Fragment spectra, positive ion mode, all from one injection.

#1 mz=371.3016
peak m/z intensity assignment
1 371.3022 100 precursor
2 100.1121 27 C6H14N+
3 227.1754 26 C12H23N2O2+
4 114.0914 19 C6H12NO+
5 128.1070 17 C7H14NO+
6 209.1649 14 C12H21N2O+
7 255.1709 8 C13H23N2O3+
8 83.0857 6 C6H11+
9 354.2392 6
10 354.1190 4
11 128.0706 4 C6H10NO2+
12 336.1095 3
13 241.1541 3 C12H21N2O3+
14 308.1146 3
-> Ion C19H39N4O3+, likely [M+H]+ of C19H38N4O3; structure open. Confidence 0.95. It comes off at 3.3 min.

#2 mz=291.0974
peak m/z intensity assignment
1 291.0972 100 precursor
2 187.0868 56 C11H11N2O+
3 273.0868 50 C14H13N2O4+ (loss of H2O)
4 114.0915 46
5 111.0441 35 C6H7O2+
6 228.1228 34
7 255.0766 31 C14H11N2O3+ (loss of 2 H2O)
8 246.1337 24
9 273.1225 24
10 274.1070 20
11 129.0543 19 C6H9O3+
12 246.1117 16
13 245.1303 14
14 173.0811 13
-> Tentative composition C14H15N2O5+. Confidence 0.52. It comes off at 3.3 min.

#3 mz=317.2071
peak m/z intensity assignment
1 98.0965 100 C6H12N+
2 226.1438 71 C12H20NO3+ (loss of C3H9NO2)
3 300.1806 69 C15H26NO5+ (loss of NH3)
4 285.1451 66
5 198.1487 44 C11H20NO2+
6 182.1173 32 C10H16NO2+
7 225.1599 26 C12H21N2O2+ (loss of C3H8O3)
8 299.1627 26
9 282.1692 22
10 100.0391 22 C4H6NO2+
11 281.1506 21
12 299.1049 20
13 111.0438 20 C6H7O2+
14 114.0913 19 C6H12NO+
-> Ion formula C15H29N2O5+; adduct and structure open. Confidence 0.97. It comes off at 3.4 min.

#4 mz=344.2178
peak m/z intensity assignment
1 182.1176 100 C10H16NO2+
2 327.1922 65 C16H27N2O5+ (loss of NH3)
3 309.1809 45 C16H25N2O4+ (loss of H2O + NH3)
4 100.0394 42 C4H6NO2+
5 326.2076 39 C16H28N3O4+ (loss of H2O)
6 210.1489 34 C12H20NO2+
7 89.0598 31 C4H9O2+
8 133.0860 25 C6H13O3+
9 344.2197 23 precursor
10 200.1281 22 C10H18NO3+
11 100.1121 15 C6H14N+
12 83.0857 14 C6H11+
13 199.1441 14 C10H19N2O2+
14 128.0707 12 C6H10NO2+
-> Ion C16H30N3O5+, likely [M+H]+ of C16H29N3O5; structure open. Confidence 0.94. It comes off at 3.4 min.

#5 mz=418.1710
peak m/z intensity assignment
1 365.1230 100 C18H21O8+ (loss of 2 H2O + NH3)
2 383.1375 82
3 337.1286 65 C17H21O7+ (loss of CH7NO3)
4 319.1172 62 C17H19O6+ (loss of CH9NO4)
5 337.0911 57 C16H17O8+ (loss of C2H11NO2)
6 347.1114 47
7 383.0871 45
8 323.1129 39 C16H19O7+ (loss of C2H9NO3)
9 355.0999 39
10 291.1224 36 C16H19O5+
11 273.1117 36 C16H17O4+
12 301.1069 31 C17H17O5+
13 365.0848 31
14 401.1425 30
-> Ion C18H28NO10+, likely [M+NH4]+ of C18H24O10; structure open. Confidence 0.95. It comes off at 3.5 min.

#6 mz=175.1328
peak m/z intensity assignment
1 115.0754 100 C6H11O2+ (loss of C3H8O)
2 97.0648 95 C6H9O+ (loss of C3H10O2)
3 117.0908 59 C6H13O2+ (loss of C3H6O)
4 75.0443 35 C3H7O2+
5 81.0700 35 C6H9+ (loss of C3H10O3)
6 87.0441 23 C4H7O2+ (loss of C5H12O)
7 79.0545 23 C6H7+ (loss of C3H12O3)
8 133.1012 22
9 151.9382 21
10 91.0543 20 C7H7+ (loss of C2H12O3)
11 147.0809 19
12 99.0802 16 C6H11O+ (loss of C3H8O2)
13 83.0491 15 C5H7O+ (loss of C4H12O2)
14 105.0696 13 C8H9+ (loss of CH10O3)
-> Ion C9H19O3+, likely [M+H]+ of C9H18O3; structure open. Confidence 0.88. It comes off at 3.6 min.

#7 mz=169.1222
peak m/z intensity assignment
1 107.0855 100 C8H11+ (loss of C2H6O2)
2 151.1118 30 C10H15O+ (loss of H2O)
3 109.0648 11 C7H9O+ (loss of C3H8O)
4 109.1012 9 C8H13+ (loss of C2H4O2)
5 169.1223 6 precursor
6 123.1167 6 C9H15+ (loss of CH2O2)
7 93.0699 6 C7H9+ (loss of C3H8O2)
8 81.0700 6 C6H9+ (loss of C4H8O2)
9 125.1072 5
10 123.0803 5 C8H11O+ (loss of C2H6O)
11 105.0699 4 C8H9+ (loss of C2H8O2)
12 111.0440 4
13 151.0756 3
-> Ion formula C10H17O2+; adduct and structure open. Confidence 1.00. It comes off at 3.7 min.

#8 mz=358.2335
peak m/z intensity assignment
1 196.1331 100 C11H18NO2+
2 323.1965 63 C17H27N2O4+ (loss of H2O + NH3)
3 114.0549 43 C5H8NO2+
4 210.1488 27 C12H20NO2+
5 341.2069 18 C17H29N2O5+ (loss of NH3)
6 340.2229 17 C17H30N3O4+ (loss of H2O)
7 358.2347 17 precursor
8 213.1596 13 C11H21N2O2+
9 231.1703 11 C11H23N2O3+
10 100.1120 11 C6H14N+
11 182.1539 10 C11H20NO+
12 214.1436 8 C11H20NO3+
13 168.1383 7 C10H18NO+
14 128.0705 7 C6H10NO2+
-> Ion C17H32N3O5+, likely [M+H]+ of C17H31N3O5; structure open. Confidence 0.95. It comes off at 3.7 min.

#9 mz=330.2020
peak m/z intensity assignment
1 313.1759 100 C15H25N2O5+ (loss of NH3)
2 186.1125 87 C9H16NO3+
3 126.0914 77 C7H12NO+
4 203.1391 29 C9H19N2O3+
5 330.2055 27 precursor
6 104.0343 22 C3H6NO3+
7 116.0342 12 C4H6NO3+
8 83.0857 11 C6H11+
9 285.1811 11 C14H25N2O4+ (loss of CH3NO)
10 295.1181 10
11 117.0547 8 C5H9O3+
12 313.1298 7
13 277.1072 6
14 249.1124 6
-> Tentative composition C15H28N3O5+. Confidence 0.85. It comes off at 3.8 min.

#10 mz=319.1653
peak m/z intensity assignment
1 319.1657 100 precursor
2 287.1393 77 C16H19N2O3+ (loss of CH4O)
3 259.1444 50 C15H19N2O2+ (loss of C2H4O2)
4 301.1536 14
5 256.1213 12 C15H16N2O2+•
6 255.1134 9 C15H15N2O2+ (loss of C2H8O2)
7 301.1160 8
8 99.0440 6 C5H7O2+
9 227.1182 6 C14H15N2O+ (loss of C3H8O3)
10 141.0913 5 C8H13O2+
11 284.1208 4
12 181.1219 4 C11H17O2+
13 302.1323 4
14 97.0646 3 C6H9O+
-> Ion C17H23N2O4+, likely [M+H]+ of C17H22N2O4; structure open. Confidence 0.74. It comes off at 3.9 min.

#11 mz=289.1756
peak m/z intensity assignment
1 114.0914 100 C6H12NO+
2 244.1544 41 C12H22NO4+ (loss of CH3NO)
3 146.1176 37 C7H16NO2+
4 226.1439 28 C12H20NO3+ (loss of CH5NO2)
5 194.1180 19 C11H16NO2+ (loss of C2H9NO3)
6 240.1235 17 C12H18NO4+ (loss of CH7NO)
7 144.0654 13 C6H10NO3+
8 271.1673 10
9 126.0549 9 C6H8NO2+
10 83.0493 7 C5H7O+
11 99.0440 7 C5H7O2+
12 129.0909 7 C7H13O2+
13 257.1491 5 C12H21N2O4+ (loss of CH4O)
14 229.1551 5 C11H21N2O3+ (loss of C2H4O2)
-> Ion C13H25N2O5+, likely [M+H]+ of C13H24N2O5; structure open. Confidence 0.85. It comes off at 3.9 min.

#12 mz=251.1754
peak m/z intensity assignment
1 251.1756 100 precursor
2 233.1653 50 C14H21N2O+ (loss of H2O)
3 216.1319 9
4 205.1694 8 C13H21N2+ (loss of CH2O2)
5 87.0443 7 C4H7O2+
6 198.1201 7
7 160.1048 5
8 206.1176 5 C12H16NO2+ (loss of C2H7N)
9 234.1420 4
10 234.1122 3
11 191.1061 3 C12H15O2+ (loss of C2H8N2)
12 180.1097 3
13 205.1215 3 C13H17O2+ (loss of CH6N2)
14 205.0848 3
-> Ion formula C14H23N2O2+; adduct and structure open. Confidence 0.97. It comes off at 4.0 min.

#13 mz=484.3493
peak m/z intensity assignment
1 114.0914 100 C6H12NO+
2 210.1490 94 C12H20NO2+
3 484.3496 84 precursor
4 467.3229 37 C24H43N4O5+ (loss of NH3)
5 337.2124 26 C18H29N2O4+
6 241.1544 25 C12H21N2O3+
7 354.2392 20 C18H32N3O4+
8 182.1540 19 C11H20NO+
9 128.0706 18 C6H10NO2+
10 357.2868 16 C18H37N4O3+
11 227.1754 15 C12H23N2O2+
12 100.1121 13 C6H14N+
13 244.2020 11 C12H26N3O2+
14 209.1650 11 C12H21N2O+
-> Ion C24H46N5O5+, likely [M+H]+ of C24H45N5O5; structure open. Confidence 0.98. It comes off at 4.0 min.

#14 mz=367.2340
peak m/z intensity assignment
1 223.1443 100 C12H19N2O2+
2 350.2072 61 C18H28N3O4+ (loss of NH3)
3 335.1230 26
4 209.1648 22 C12H21N2O+
5 349.1355 20
6 153.0654 19 C7H9N2O2+
7 349.1790 18
8 332.1939 17
9 141.0656 16 C6H9N2O2+
10 350.1241 15
11 240.1724 15
12 111.0552 14 C5H7N2O+
13 136.0759 13 C8H10NO+
14 307.1266 12
-> Ion formula C18H31N4O4+; adduct and structure open. Confidence 0.99. It comes off at 4.1 min.

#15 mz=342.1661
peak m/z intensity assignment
1 87.0442 100 C4H7O2+
2 342.1652 83 precursor
3 324.1550 58 C15H22N3O5+ (loss of H2O)
4 282.1445 55 C13H20N3O4+ (loss of C2H4O2)
5 325.1279 27
6 307.1176 27
7 300.1549 21 C13H22N3O5+ (loss of C2H2O)
8 264.1348 18 C13H18N3O3+ (loss of C2H6O3)
9 261.1118 18
10 265.1190 18 C13H17N2O4+ (loss of C2H7NO2)
11 251.1035 17 C12H15N2O4+ (loss of C3H9NO2)
12 127.0754 15 C7H11O2+
13 232.1093 15 C14H16O3+•
14 279.1233 14
-> Tentative composition C15H24N3O6+. Confidence 0.71. It comes off at 4.1 min.

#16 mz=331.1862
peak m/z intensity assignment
1 182.1176 100 C10H16NO2+
2 182.0816 70 C9H12NO3+
3 281.1501 59 C14H21N2O4+ (loss of CH6O2)
4 100.0394 58 C4H6NO2+
5 178.0862 55 C10H12NO2+
6 313.1777 43
7 86.0602 37 C4H8NO+
8 98.9844 37
9 299.1602 35 C14H23N2O5+ (loss of CH4O)
10 228.1233 33 C11H18NO4+
11 150.0909 28 C9H12NO+
12 296.1187 25
13 115.0389 22 C5H7O3+
14 214.1073 19 C10H16NO4+
-> Ion C15H27N2O6+, likely [M+H]+ of C15H26N2O6; structure open. Confidence 0.93. It comes off at 4.1 min.

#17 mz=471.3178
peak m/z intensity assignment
1 100.1121 100 C6H14N+
2 210.1490 75 C12H20NO2+
3 196.1333 67 C11H18NO2+
4 100.0757 44 C5H10NO+
5 209.1649 42 C12H21N2O+
6 114.0914 32 C6H12NO+
7 228.1594 27 C12H22NO3+
8 114.0551 21 C5H8NO2+
9 227.1756 21 C12H23N2O2+
10 337.2116 18 C18H29N2O4+
11 323.1971 17 C17H27N2O4+
12 182.1539 14 C11H20NO+
13 128.0706 14 C6H10NO2+
14 355.2229 13 C18H31N2O5+
-> Ion C23H43N4O6+, likely [M+H]+ of C23H42N4O6; structure open. Confidence 0.85. It comes off at 4.2 min.

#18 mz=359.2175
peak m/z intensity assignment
1 196.1333 100 C11H18NO2+
2 323.1976 63 C17H27N2O4+ (loss of 2 H2O)
3 114.0551 44 C5H8NO2+
4 210.1490 40 C12H20NO2+
5 341.2071 38 C17H29N2O5+ (loss of H2O)
6 324.1147 22
7 100.1121 18 C6H14N+
8 182.1539 16 C11H20NO+
9 296.1146 16
10 342.1232 14
11 324.1511 14
12 213.1606 12 C11H21N2O2+
13 278.1108 12
14 245.0802 11
-> Ion C17H31N2O6+, likely [M+H]+ of C17H30N2O6; structure open. Confidence 0.91. It comes off at 4.3 min.
Ranked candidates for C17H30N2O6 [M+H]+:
- O=C(O)CCCCC(=O)NCCCCCCNC(=O)CCCC(=O)O (in silico): 13%
- something else: 87%

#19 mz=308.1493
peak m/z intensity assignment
1 290.1388 100 C16H20NO4+ (loss of H2O)
2 308.1494 79 precursor
3 230.1177 25 C14H16NO2+ (loss of C2H6O3)
4 276.1230 10 C15H18NO4+ (loss of CH4O)
5 262.1440 10 C15H20NO3+ (loss of CH2O2)
6 258.1124 5 C15H16NO3+ (loss of CH6O2)
-> Ion C16H22NO5+, likely [M+H]+ of C16H21NO5; structure open. Confidence 0.98. It comes off at 4.3 min.

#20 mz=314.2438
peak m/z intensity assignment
1 170.1540 100 C10H20NO+
2 297.2174 78 C16H29N2O3+ (loss of NH3)
3 100.1121 71 C6H14N+
4 210.1490 55 C12H20NO2+
5 314.2438 41 precursor
6 228.1597 34 C12H22NO3+ (loss of C4H10N2)
7 187.1805 23 C10H23N2O+
8 282.0976 16
9 279.1227 13
10 100.0757 12 C5H10NO+
11 297.1330 12
12 227.1753 9 C12H23N2O2+ (loss of C4H9NO)
13 182.1545 8 C11H20NO+
14 128.0709 8 C6H10NO2+
-> Ion C16H32N3O3+, likely [M+H]+ of C16H31N3O3; structure open. Likely class: Fatty Acyls. Confidence 0.93. It comes off at 4.4 min.

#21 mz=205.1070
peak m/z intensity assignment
1 111.0441 100 C6H7O2+ (loss of C3H10O3)
2 115.0754 77 C6H11O2+ (loss of C3H6O3)
3 187.0966 69 C9H15O4+ (loss of H2O)
4 129.0547 60 C6H9O3+ (loss of C3H8O2)
5 155.0703 59 C8H11O3+ (loss of CH6O2)
6 173.0809 57 C8H13O4+ (loss of CH4O)
7 143.0704 33 C7H11O3+ (loss of C2H6O2)
8 161.0808 26 C7H13O4+ (loss of C2H4O)
9 83.0493 25 C5H7O+
10 97.0649 12 C6H9O+
11 101.0597 12 C5H9O2+
12 99.0806 4
13 127.0754 4
14 151.0755 4
-> Ion formula C9H17O5+; adduct and structure open. Confidence 1.00. It comes off at 4.4 min.

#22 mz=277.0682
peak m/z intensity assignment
1 277.0686 100 precursor
2 129.0522 65 C4H10NaO3+
3 157.0761 8
4 217.0988 4
5 232.1334 4
6 163.0868 3
7 175.0872 2
-> Ion C12H14NaO6+, likely [M+Na]+ of C12H14O6; structure open. Likely class: Benzene and substituted derivatives. Confidence 0.98. It comes off at 4.5 min.
Ranked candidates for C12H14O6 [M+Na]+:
- 2-[2-(2-hydroxyethoxy)ethoxycarbonyl]benzoic acid, O=C(O)c1ccccc1C(=O)OCCOCCO: 27%
- something else: 73%

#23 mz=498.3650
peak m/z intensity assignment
1 210.1489 100 C12H20NO2+
2 498.3657 95 precursor
3 128.1070 65 C7H14NO+
4 481.3389 50 C25H45N4O5+ (loss of NH3)
5 255.1704 46 C13H23N2O3+
6 337.2115 22 C18H29N2O4+
7 83.0857 22 C6H11+
8 182.1540 21 C11H20NO+
9 100.1122 20 C6H14N+
10 244.2020 20 C12H26N3O2+
11 371.3025 19 C19H39N4O3+
12 209.1659 19 C12H21N2O+
13 227.1750 18 C12H23N2O2+
14 463.1575 18
-> Ion C25H48N5O5+, likely [M+H]+ of C25H47N5O5; structure open. Confidence 0.98. It comes off at 4.5 min.

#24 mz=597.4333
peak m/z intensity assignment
1 210.1490 100 C12H20NO2+
2 597.4338 61 precursor
3 580.4070 35 C30H54N5O6+ (loss of NH3)
4 209.1650 25 C12H21N2O+
5 337.2120 21 C18H29N2O4+
6 182.1541 20 C11H20NO+
7 100.1121 19 C6H14N+
8 227.1757 17 C12H23N2O2+
9 354.2391 15 C18H32N3O4+
10 336.2285 15 C18H30N3O3+
11 128.0707 14 C6H10NO2+
12 244.2023 13 C12H26N3O2+
13 470.3712 11 C24H48N5O4+
14 228.1599 10 C12H22NO3+
-> Ion C30H57N6O6+, likely [M+H]+ of C30H56N6O6; structure open. Likely class: Fatty Acyls. Confidence 0.95. It comes off at 4.5 min.
Ranked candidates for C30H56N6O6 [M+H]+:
- NC(=O)CCCCC(=O)NCCCCCCNC(=O)CCCCC(=O)NCCCCCCNC(=O)CCCCC(N)=O (in silico): 14%
- something else: 86%

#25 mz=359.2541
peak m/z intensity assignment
1 359.2549 100 precursor
2 214.1439 91 C11H20NO3+
3 114.0914 91 C6H12NO+
4 256.1544 58 C13H22NO4+
5 196.1331 53 C11H18NO2+
6 86.0966 52 C5H12N+
7 224.1281 46
8 129.0911 38 C7H13O2+
9 206.1174 34
10 341.2442 32 C18H33N2O4+ (loss of H2O)
11 96.0808 31 C6H10N+
12 259.2015 30 C13H27N2O3+
13 168.1381 22 C10H18NO+
14 242.1755 21 C13H24NO3+
-> Ion C18H35N2O5+, likely [M+H]+ of C18H34N2O5; structure open. Confidence 0.97. It comes off at 5.1 min.

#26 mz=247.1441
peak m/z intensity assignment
1 202.1226 100 C13H16NO+ (loss of CH3NO)
2 247.1452 83 precursor
3 230.1180 42 C14H16NO2+ (loss of NH3)
4 174.0913 16 C11H12NO+ (loss of C3H7NO)
5 212.1365 11
6 124.0870 11
7 212.1065 10 C14H14NO+ (loss of H2O + NH3)
8 174.1276 7 C12H16N+ (loss of C2H3NO2)
9 188.1068 6 C12H14NO+ (loss of C2H5NO)
10 189.0901 6
11 187.1118 6 C13H15O+ (loss of CH4N2O)
12 200.0949 6
13 95.0860 6 C7H11+
14 147.0553 5 C8H7N2O+
-> Ion formula C14H19N2O2+; adduct and structure open. Confidence 1.00. It comes off at 5.1 min.

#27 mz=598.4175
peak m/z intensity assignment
1 210.1486 100 C12H20NO2+
2 598.4164 69 precursor
3 196.1336 50 C11H18NO2+
4 228.1601 29 C12H22NO3+
5 323.1964 22 C17H27N2O4+
6 581.3925 18 C30H53N4O7+ (loss of NH3)
7 128.0707 18 C6H10NO2+
8 209.1649 18 C12H21N2O+
9 100.1120 16 C6H14N+
10 337.2138 15
11 182.1542 14 C11H20NO+
12 355.2246 13
13 244.2017 11 C12H26N3O2+
14 227.1755 11 C12H23N2O2+
-> Ion C30H56N5O7+, likely [M+H]+ of C30H55N5O7; structure open. Likely class: Fatty Acyls. Confidence 0.95. It comes off at 5.3 min.

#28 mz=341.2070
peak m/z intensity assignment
1 196.1333 100 C11H18NO2+
2 323.1969 74 C17H27N2O4+ (loss of H2O)
3 114.0550 65 C5H8NO2+
4 296.1856 21 C16H26NO4+ (loss of CH3NO)
5 295.2016 17 C16H27N2O3+ (loss of CH2O2)
6 213.1600 16 C11H21N2O2+
7 341.2037 13 precursor
8 197.1174 12 C11H17O3+
9 86.0602 10 C4H8NO+
10 126.0552 10 C6H8NO2+
11 98.0600 6 C5H8NO+
12 123.0805 4 C8H11O+
13 100.0758 4 C5H10NO+
14 83.0855 3
-> Ion formula C17H29N2O5+; adduct and structure open. Confidence 1.00. It comes off at 5.4 min.

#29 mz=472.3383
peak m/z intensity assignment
1 210.1490 100 C12H20NO2+
2 472.3382 82 precursor
3 214.1442 41 C11H20NO3+
4 196.1335 37 C11H18NO2+
5 454.3285 36 C24H44N3O5+ (loss of H2O)
6 419.1749 35
7 259.2025 35 C13H27N2O3+
8 86.0966 32 C5H12N+
9 440.3130 32 C23H42N3O5+ (loss of CH4O)
10 437.1410 30
11 437.1834 27
12 242.1759 25 C13H24NO3+
13 182.1546 24 C11H20NO+
14 114.0914 24 C6H12NO+
-> Ion C24H46N3O6+, likely [M+H]+ of C24H45N3O6; structure open. Confidence 0.95. It comes off at 5.4 min.

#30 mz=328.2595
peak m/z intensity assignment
1 198.1489 100 C11H20NO2+
2 114.0914 87 C6H12NO+
3 170.1541 50 C10H20NO+
4 328.2600 49 precursor
5 241.1549 31 C12H21N2O3+ (loss of C5H13N)
6 293.1389 11
7 311.1495 10
8 224.1283 10
9 131.1181 10 C6H15N2O+
10 88.1122 9 C5H14N+
11 96.0809 8 C6H10N+
12 206.1174 7
13 275.1278 6
14 128.0705 5 C6H10NO2+
-> Ion C17H34N3O3+, likely [M+H]+ of C17H33N3O3; structure open. Confidence 0.88. It comes off at 5.4 min.

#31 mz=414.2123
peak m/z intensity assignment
1 210.1490 100 C12H20NO2+
2 379.1340 52
3 333.1330 37 C18H21O6+ (loss of C2H11NO2)
4 379.1807 35
5 397.1456 35
6 100.1121 35
7 351.1439 34 C18H23O7+ (loss of C2H9NO)
8 333.1699 32 C19H25O5+ (loss of CH7NO3)
9 361.1656 31 C20H25O6+ (loss of 2 H2O + NH3)
10 182.1540 30 C11H20NO+
11 315.1600 28 C19H23O4+ (loss of CH9NO4)
12 361.1262 27
13 319.1178 24 C17H19O6+ (loss of C3H13NO2)
14 127.0757 22 C7H11O2+
-> Ion formula C20H32NO8+; adduct and structure open. Confidence 0.98. It comes off at 5.5 min.

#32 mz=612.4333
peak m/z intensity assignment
1 210.1490 100 C12H20NO2+
2 612.4335 52 precursor
3 182.1540 21 C11H20NO+
4 209.1651 20 C12H21N2O+
5 100.1121 19 C6H14N+
6 337.2125 18 C18H29N2O4+
7 595.4065 14 C31H55N4O7+ (loss of NH3)
8 128.0707 11 C6H10NO2+
9 228.1596 10 C12H22NO3+
10 227.1755 9 C12H23N2O2+
11 114.0915 9 C6H12NO+
12 336.2289 9 C18H30N3O3+
13 242.1752 9 C13H24NO3+
14 369.2395 9 C19H33N2O5+
-> Ion C31H58N5O7+, likely [M+H]+ of C31H57N5O7; structure open. Likely class: Fatty Acyls. Confidence 0.98. It comes off at 5.6 min.

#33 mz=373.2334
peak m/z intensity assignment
1 182.1179 100 C10H16NO2+
2 341.2073 75 C17H29N2O5+ (loss of CH4O)
3 309.1812 44 C16H25N2O4+ (loss of C2H8O2)
4 198.1490 34 C11H20NO2+
5 100.0396 33 C4H6NO2+
6 210.1490 26 C12H20NO2+
7 100.1120 17 C6H14N+
8 83.0858 16 C6H11+
9 214.1443 15 C11H20NO3+
10 320.1579 14
11 338.1683 14
12 323.0347 13
13 338.1320 12
14 292.1270 12
-> Ion C18H33N2O6+, likely [M+H]+ of C18H32N2O6; structure open. Likely class: Fatty Acyls. Confidence 0.94. It comes off at 5.7 min.

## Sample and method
Source given for the study: environmental samples
MS platform: Q Exactive
Material: reef water dissolved organic matter
Setting: coral reef
Dataset: Moorea2021 Diel PearlJam Recharge
